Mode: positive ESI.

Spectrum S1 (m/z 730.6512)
730.6502/24% "C50H84NO2+ (precursor)",718.6474/17%,397.3835/100% "C29H49+",383.3680/86% "C28H47+",369.3507/9% "C27H45+",257.2267/3%,243.2109/4%,161.1324/5% "C12H17+",147.1168/4% "C11H15+"
Assignment: C50H84NO2+; most likely C50H80O2 as [M+NH4]+. No structure assigned. RT 652 s.
Structure candidates for C50H80O2 [M+NH4]+, most likely first: CCC=CCC=CCC=CCC=CCC=CCCCCC(=O)OC1CCC2(C)C(=CCC3C2CCC2(C)C(C(C)CCC(CC)C(C)C)CCC32)C1 (in silico) 0.07 | CCCCCC=CCC=CCC=CCC=CCC=CCCC(=O)OC1CCC2(C)C(=CCC3C2CCC2(C)C(C(C)CCC(C)C(C)C)CCC32)C1 (in silico) 0.05 | none of these 0.88

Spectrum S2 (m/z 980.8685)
980.8654/100% "C63H114NO6+ (precursor)",963.8369/8% "C63H111O6+ (loss of NH3)",963.7303/2%,878.8155/10%,681.5826/6% "C45H77O4+",679.5674/3% "C45H75O4+",659.5976/13% "C43H79O4+",657.5815/1% "C43H77O4+",653.5482/2% "C43H73O4+",651.5321/1% "C43H71O4+",633.5814/1% "C41H77O4+",631.5655/2% "C41H75O4+",625.5189/3% "C41H69O4+",605.5496/22% "C39H73O4+",579.5338/12% "C37H71O4+",577.5186/14% "C37H69O4+",339.2897/1% "C21H39O3+",287.2364/1% "C20H31O+"
Assignment: Ion formula C63H114NO6+; adduct and structure open. RT 653 s.

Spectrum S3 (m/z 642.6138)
642.6188/11% "C43H80NO2+ (precursor)",370.3551/13%,369.3521/100% "C27H45+"
Assignment: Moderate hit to Cholesteryl palmitate, CC(C)CCCC(C)C1CCC2C3CC=C4CC(OC(=O)CCCCCCCCCCCCCCC)CCC4(C)C3CCC12C; C43H76O2 as [M+NH4]+. The formula is firmer than the structure. The spectrum does not place double bonds or branches. RT 663 s.

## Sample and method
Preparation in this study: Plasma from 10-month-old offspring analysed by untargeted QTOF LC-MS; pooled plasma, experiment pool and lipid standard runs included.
Run type: pooled QC
Study: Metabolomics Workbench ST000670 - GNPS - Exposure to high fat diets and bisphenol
